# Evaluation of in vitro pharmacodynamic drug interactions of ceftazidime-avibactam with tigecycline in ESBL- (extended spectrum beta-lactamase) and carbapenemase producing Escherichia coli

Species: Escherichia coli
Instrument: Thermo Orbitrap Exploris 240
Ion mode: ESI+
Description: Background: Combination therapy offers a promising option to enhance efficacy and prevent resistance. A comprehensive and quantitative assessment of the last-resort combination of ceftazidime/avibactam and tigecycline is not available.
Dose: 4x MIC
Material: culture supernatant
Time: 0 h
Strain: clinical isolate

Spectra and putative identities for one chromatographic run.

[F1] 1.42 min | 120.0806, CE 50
mz=120.081 int=100.00 <C8H10N+ precursor>
mz=113.995 int=1.09
mz=105.045 int=1.91
mz=103.054 int=47.44 <C8H7+ (loss of NH3)>
mz=102.055 int=5.28
mz=93.070 int=7.61 <C7H9+ (loss of HCN)>
mz=91.054 int=5.20 <C7H7+ (loss of CH3N)>
mz=84.045 int=1.67
mz=81.878 int=1.02
mz=77.039 int=3.30 <C6H5+ (loss of C2H5N)>
mz=74.060 int=29.81
mz=57.033 int=1.58
mz=56.049 int=23.73 <C3H6N+ (loss of C5H4)>
mz=42.034 int=1.00
Call: Composition C8H10N+; not identified further. Confidence 1.00.

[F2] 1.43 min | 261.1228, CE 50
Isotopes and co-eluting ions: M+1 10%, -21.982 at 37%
mz=261.126 int=37.26
mz=197.129 int=82.08
mz=169.133 int=22.67
mz=155.082 int=24.02 <C7H11N2O2+>
mz=141.103 int=21.13 <C7H13N2O+>
mz=136.076 int=98.05 <C8H10NO+>
mz=120.081 int=87.26 <C8H10N+>
mz=114.055 int=26.07
mz=107.049 int=78.32 <C7H7O+>
mz=98.061 int=27.81
mz=91.054 int=21.03
mz=86.096 int=33.03
mz=86.060 int=29.30
mz=84.044 int=57.32 <C4H6NO+>
mz=70.065 int=100.00 <C4H8N+>
mz=68.049 int=33.25
mz=56.050 int=18.81
Call: [M+H]+ of C14H16N2O3. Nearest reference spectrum cyclo(tyrosyl-prolyl), C12CCCN1C(=O)C(Cc1ccc(O)cc1)N=C2O; the fit is partial, so an isomer is as likely. Compound class: Organic acids and derivatives / Carboxylic acids and derivatives.

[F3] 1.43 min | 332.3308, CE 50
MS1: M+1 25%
mz=332.331 int=37.99 <C23H42N+ precursor>
mz=240.268 int=23.57 <C16H34N+ (loss of C7H8)>
mz=91.054 int=100.00 <C7H7+>
mz=86.096 int=3.72
mz=58.065 int=40.38 <C3H8N+>
Call: Composition C23H42N+; not identified further. Likely class: Benzene and substituted derivatives. Confidence 1.00.

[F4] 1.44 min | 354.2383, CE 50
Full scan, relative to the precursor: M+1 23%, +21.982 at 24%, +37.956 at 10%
mz=223.145 int=5.08
mz=195.149 int=100.00 <C11H19N2O+>
mz=177.139 int=6.52 <C11H17N2+>
mz=167.154 int=9.45 <C10H19N2+>
mz=156.860 int=2.69
mz=154.080 int=2.70
mz=139.087 int=15.22 <C7H11N2O+>
mz=128.070 int=4.12 <C6H10NO2+>
mz=127.087 int=11.94 <C6H11N2O+>
mz=110.097 int=3.21
mz=110.061 int=3.91
mz=86.096 int=7.39 <C5H12N+>
mz=82.065 int=52.15 <C5H8N+>
mz=70.065 int=2.55
mz=69.070 int=5.83 <C5H9+>
Call: Ion C18H32N3O4+, likely [M+H]+ of C18H31N3O4; structure open. Likely class: Carboxylic acids and derivatives. Confidence 0.85.

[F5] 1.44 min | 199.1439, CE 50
mz=199.144 int=8.20 <C10H19N2O2+ precursor>
mz=181.097 int=13.31
mz=163.087 int=25.12
mz=153.139 int=10.46 <C9H17N2+ (loss of CH2O2)>
mz=153.102 int=15.30 <C8H13N2O+ (loss of C2H6O)>
mz=151.088 int=3.87
mz=137.071 int=4.42 <C7H9N2O+ (loss of C3H10O)>
mz=135.092 int=24.27 <C8H11N2+ (loss of C2H8O2)>
mz=133.076 int=6.35 <C8H9N2+ (loss of C2H10O2)>
mz=125.071 int=21.68 <C6H9N2O+ (loss of C4H10O)>
mz=121.076 int=18.48 <C7H9N2+ (loss of C3H10O2)>
mz=109.076 int=6.92 <C6H9N2+ (loss of C4H10O2)>
mz=98.060 int=3.39
mz=97.076 int=7.42 <C5H9N2+>
mz=86.096 int=100.00 <C5H12N+>
mz=85.076 int=3.12
mz=74.097 int=3.31
mz=72.081 int=97.80 <C4H10N+>
mz=70.065 int=58.20 <C4H8N+>
mz=69.070 int=10.68 <C5H9+>
mz=56.049 int=4.26 <C3H6N+>
mz=55.054 int=9.94 <C4H7+>
Call: Composition C10H19N2O2+; not identified further. Confidence 1.00.
Structure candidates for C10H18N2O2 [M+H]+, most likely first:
3,6-Diisopropylpiperazine-2,5-dione, CC(C)C1NC(=O)C(C(C)C)NC1=O, p=22%
3-propan-2-yl-6-propylpiperazine-2,5-dione, CCCC1NC(=O)C(C(C)C)NC1=O, p=14%
something else, p=64%

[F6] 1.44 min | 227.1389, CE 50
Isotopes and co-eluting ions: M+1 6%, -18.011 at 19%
mz=227.139 int=8.54 <C11H19N2O3+ precursor>
mz=210.132 int=8.45
mz=199.087 int=7.93
mz=181.134 int=16.70 <C10H17N2O+ (loss of CH2O2)>
mz=181.097 int=6.20 <C9H13N2O2+ (loss of C2H6O)>
mz=181.077 int=7.83
mz=163.123 int=4.73 <C10H15N2+ (loss of CH2O2 + H2O)>
mz=153.139 int=16.19 <C9H17N2+ (loss of C2H2O3)>
mz=125.071 int=16.10 <C6H9N2O+>
mz=124.112 int=9.44 <C8H14N+>
mz=114.055 int=4.35 <C5H8NO2+>
mz=113.071 int=7.25 <C5H9N2O+>
mz=105.070 int=6.87 <C8H9+>
mz=86.096 int=100.00 <C5H12N+>
mz=86.060 int=8.12 <C4H8NO+>
mz=85.085 int=4.20
mz=84.045 int=7.37 <C4H6NO+>
mz=82.065 int=12.19 <C5H8N+>
mz=72.081 int=5.18 <C4H10N+>
mz=70.065 int=69.53 <C4H8N+>
mz=69.070 int=12.34 <C5H9+>
mz=68.049 int=15.60 <C4H6N+>
mz=58.065 int=5.63 <C3H8N+>
Call: Ion C11H19N2O3+, likely [M+H]+ of C11H18N2O3; structure open. Confidence 0.87.
Structure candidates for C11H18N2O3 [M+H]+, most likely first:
CCC(C)C1NC(=O)C2C(O)CCN2C1=O, p=8%
CCC(C)C1NC(=O)C2CCC(O)N2C1=O, p=5%
cyclo(2-Hydroxy-Pro-Leu), CC(C)CC1NC(=O)C2(O)CCCN2C1=O, p=4%
Staphyloamide A, CCC(C)C1NC(=O)C2(O)CCCN2C1=O, p=4%
CC(C)CC1NC(=O)C2C(O)CCN2C1=O, p=3%
something else, p=76%

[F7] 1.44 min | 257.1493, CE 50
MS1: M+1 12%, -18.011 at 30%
mz=211.145 int=6.27
mz=126.055 int=16.66 <C6H8NO2+>
mz=112.076 int=6.49 <C6H10NO+>
mz=109.114 int=6.14
mz=98.096 int=100.00 <C6H12N+>
mz=98.060 int=89.60 <C5H8NO+>
mz=84.081 int=7.26 <C5H10N+>
mz=70.065 int=41.41 <C4H8N+>
mz=55.985 int=6.11
Call: Ion C12H21N2O4+, likely [M+H]+ of C12H20N2O4; structure open. Likely class: Carboxylic acids and derivatives. Confidence 0.76.
Structure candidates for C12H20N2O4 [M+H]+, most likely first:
CCC(C)C(NC(=O)CN1CCCC1=O)C(=O)O, p=10%
CC(C)CC(NC(=O)C1CCCN1C=O)C(=O)O (in silico), p=6%
CCC(C)C(NC(=O)C1CCCN1C=O)C(=O)O (in silico), p=5%
CC(C)CC(NC(=O)CN1CCCC1=O)C(=O)O, p=3%
something else, p=76%

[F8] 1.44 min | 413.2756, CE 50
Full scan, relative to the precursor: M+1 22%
mz=199.144 int=9.23 <C10H19N2O2+>
mz=197.129 int=12.18
mz=171.150 int=11.91 <C9H19N2O+>
mz=169.133 int=34.59 <C9H17N2O+>
mz=136.058 int=3.83
mz=131.082 int=4.09 <C5H11N2O2+>
mz=116.071 int=6.75 <C5H10NO2+>
mz=72.081 int=47.07 <C4H10N+>
mz=70.065 int=100.00 <C4H8N+>
Call: Ion C20H37N4O5+, likely [M+H]+ of C20H36N4O5; structure open. Likely class: Polypeptides. Confidence 1.00.
Structure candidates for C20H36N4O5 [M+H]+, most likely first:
CC(C)C(NC(=O)C(NC(=O)C(NC(=O)C1CCCN1)C(C)C)C(C)C)C(=O)O (in silico), p=20%
something else, p=80%

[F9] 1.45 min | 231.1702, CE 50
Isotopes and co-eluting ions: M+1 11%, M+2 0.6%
mz=132.102 int=2.17 <C6H14NO2+ (loss of C5H9NO)>
mz=86.096 int=99.56 <C5H12N+>
mz=72.081 int=100.00 <C4H10N+>
mz=69.070 int=5.06
mz=55.054 int=14.11 <C4H7+>
Call: [M+H]+ of ValylIsoleucine (C11H22N2O3); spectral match. CCC(C)C(NC(=O)C(N)C(C)C)C(=O)O Ambiguous: Leucylvaline (CC(C)CC(N)C(=O)NC(C(=O)O)C(C)C) fits too.

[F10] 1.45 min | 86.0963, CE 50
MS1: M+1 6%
mz=86.096 int=100.00 <C5H12N+ precursor>
mz=69.070 int=20.90 <C5H9+ (loss of NH3)>
mz=69.033 int=2.02
mz=58.065 int=2.88 <C3H8N+ (loss of C2H4)>
mz=57.057 int=3.51
mz=44.049 int=55.71 <C2H6N+ (loss of C3H6)>
mz=44.013 int=1.33
mz=43.054 int=14.47 <C3H7+ (loss of C2H5N)>
mz=42.034 int=3.03 <C2H4N+ (loss of C3H8)>
mz=41.038 int=16.54 <C3H5+ (loss of C2H7N)>
Call: Composition C5H12N+; not identified further. Confidence 1.00.

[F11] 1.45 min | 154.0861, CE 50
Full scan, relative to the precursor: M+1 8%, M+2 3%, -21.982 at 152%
mz=154.086 int=100.00 <C8H12NO2+ precursor>
mz=136.076 int=16.13 <C8H10NO+ (loss of H2O)>
mz=126.091 int=4.90 <C7H12NO+ (loss of CO)>
mz=126.055 int=3.45 <C6H8NO2+ (loss of C2H4)>
mz=125.060 int=1.49
mz=111.044 int=1.22
mz=109.065 int=2.27 <C7H9O+ (loss of CH3NO)>
mz=108.081 int=52.05 <C7H10N+ (loss of CH2O2)>
mz=108.044 int=1.16
mz=97.028 int=1.11
mz=96.045 int=1.46
mz=93.057 int=1.05
mz=91.054 int=1.64
mz=84.081 int=6.90 <C5H10N+ (loss of C3H2O2)>
mz=81.070 int=4.38 <C6H9+ (loss of C2H3NO2)>
mz=80.049 int=4.87 <C5H6N+ (loss of C3H6O2)>
mz=79.054 int=2.53 <C6H7+ (loss of C2H5NO2)>
mz=56.049 int=1.70
mz=55.054 int=5.46 <C4H7+ (loss of C4H5NO2)>
mz=43.018 int=1.11
Call: Composition C8H12NO2+; not identified further. Confidence 1.00.
Structure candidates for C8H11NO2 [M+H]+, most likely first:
3-pyrrolidin-1-yl-2H-furan-5-one, O=C1C=C(N2CCCC2)CO1, p=12%
something else, p=88%

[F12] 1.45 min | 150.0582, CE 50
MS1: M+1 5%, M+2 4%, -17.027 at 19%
mz=133.032 int=25.46 <C5H9O2S+ (loss of NH3)>
mz=122.059 int=5.94
mz=104.053 int=30.83 <C4H10NS+ (loss of CH2O2)>
mz=102.055 int=11.29 <C4H8NO2+ (loss of CH4S)>
mz=98.135 int=4.20
mz=87.026 int=7.16 <C4H7S+ (loss of CH5NO2)>
mz=74.060 int=5.76 <C3H8NO+ (loss of C2H4OS)>
mz=74.023 int=5.12 <C2H4NO2+ (loss of C3H8S)>
mz=61.011 int=67.68 <C2H5S+ (loss of C3H7NO2)>
mz=56.049 int=100.00 <C3H6N+ (loss of C2H6O2S)>
Call: Putatively Methionine (C5H11NO2S, [M+H]+): CSCCC(N)C(=O)O

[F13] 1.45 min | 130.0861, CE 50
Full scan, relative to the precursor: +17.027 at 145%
mz=130.086 int=23.56 <C6H12NO2+ precursor>
mz=84.081 int=100.00 <C5H10N+ (loss of CH2O2)>
mz=84.044 int=38.40 <C4H6NO+ (loss of C2H6O)>
mz=70.065 int=8.84 <C4H8N+ (loss of C2H4O2)>
mz=56.050 int=6.77 <C3H6N+ (loss of C3H6O2)>
Call: Ion C6H12NO2+, likely [M+H]+ of C6H11NO2; structure open. Confidence 0.99.
Structure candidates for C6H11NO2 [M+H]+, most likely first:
Pipecolic acid, O=C(O)C1CCCCN1, p=35%
something else, p=65%

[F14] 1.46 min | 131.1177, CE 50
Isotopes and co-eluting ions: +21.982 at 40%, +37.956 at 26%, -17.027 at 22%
mz=131.118 int=22.69 <C6H15N2O+ precursor>
mz=122.154 int=8.71
mz=114.091 int=39.70 <C6H12NO+ (loss of NH3)>
mz=103.054 int=12.30
mz=86.096 int=100.00 <C5H12N+ (loss of CH3NO)>
mz=85.084 int=20.68
mz=72.081 int=12.21 <C4H10N+ (loss of C2H5NO)>
mz=69.070 int=42.11 <C5H9+ (loss of CH6N2O)>
mz=62.977 int=7.45
mz=58.029 int=19.24 <C2H4NO+ (loss of C4H11N)>
mz=57.034 int=8.80 <C3H5O+ (loss of C3H10N2)>
mz=46.029 int=19.35 <CH4NO+ (loss of C5H11N)>
mz=41.038 int=14.78 <C3H5+ (loss of C3H10N2O)>
Call: Ion C6H15N2O+, likely [M+H]+ of C6H14N2O; structure open. Likely class: Carboxylic acids and derivatives. Confidence 0.97.
Structure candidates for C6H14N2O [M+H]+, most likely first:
N-(5-aminopentyl)formamide, NCCCCCNC=O, p=45%
something else, p=55%

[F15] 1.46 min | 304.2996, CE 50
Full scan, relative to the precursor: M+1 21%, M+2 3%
mz=304.300 int=33.57 <C21H38N+ precursor>
mz=212.237 int=22.58 <C14H30N+ (loss of C7H8)>
mz=91.054 int=100.00 <C7H7+>
mz=58.065 int=34.99 <C3H8N+>
Call: Composition C21H38N+; not identified further. Likely class: Benzene and substituted derivatives. Confidence 1.00.

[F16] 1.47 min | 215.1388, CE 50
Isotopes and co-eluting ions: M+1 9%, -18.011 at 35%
mz=215.140 int=2.50 <C10H19N2O3+ precursor>
mz=132.065 int=7.21
mz=86.096 int=7.71 <C5H12N+>
mz=84.044 int=4.26 <C4H6NO+>
mz=72.081 int=3.22 <C4H10N+>
mz=70.065 int=100.00 <C4H8N+>
mz=57.033 int=2.34
mz=56.050 int=2.57
Call: Level 3: C10H18N2O3 | [M+H]+ | H-Pro-Val-OH or isomer | OC(=O)C(NC(=O)C1CCCN1)C(C)C

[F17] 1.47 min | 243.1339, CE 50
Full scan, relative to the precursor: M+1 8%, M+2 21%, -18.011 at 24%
mz=226.164 int=13.92
mz=197.128 int=12.44 <C10H17N2O2+ (loss of CH2O2)>
mz=189.027 int=2.80
mz=132.101 int=20.34 <C6H14NO2+>
mz=129.066 int=10.14 <C5H9N2O2+>
mz=126.055 int=4.60 <C6H8NO2+>
mz=121.066 int=4.17
mz=113.960 int=3.20
mz=98.096 int=26.22 <C6H12N+>
mz=98.060 int=29.37 <C5H8NO+>
mz=86.096 int=100.00 <C5H12N+>
mz=85.084 int=4.40
mz=85.040 int=7.30 <C3H5N2O+>
mz=84.081 int=19.15 <C5H10N+>
mz=84.044 int=89.31 <C4H6NO+>
mz=70.065 int=19.19 <C4H8N+>
mz=69.070 int=10.11 <C5H9+>
mz=56.049 int=7.10 <C3H6N+>
Call: Composition C11H19N2O4+; not identified further. Likely class: Carboxylic acids and derivatives. Confidence 1.00.

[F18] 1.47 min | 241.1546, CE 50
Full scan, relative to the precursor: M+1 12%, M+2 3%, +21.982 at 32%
mz=241.155 int=4.98 <C12H21N2O3+ precursor>
mz=195.149 int=6.56 <C11H19N2O+ (loss of CH2O2)>
mz=144.101 int=2.71
mz=98.096 int=4.24 <C6H12N+>
mz=86.096 int=3.94
mz=82.065 int=7.23 <C5H8N+>
mz=72.081 int=5.43 <C4H10N+>
mz=70.065 int=100.00 <C4H8N+>
mz=55.054 int=2.11
Call: Ion C12H21N2O3+, likely [M+H]+ of C12H20N2O3; structure open. Likely class: Carboxylic acids and derivatives. Confidence 0.74.
Structure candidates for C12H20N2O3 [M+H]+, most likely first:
O=C(NC1(C(=O)O)CCCCC1)C1CCCN1, p=41%
something else, p=59%
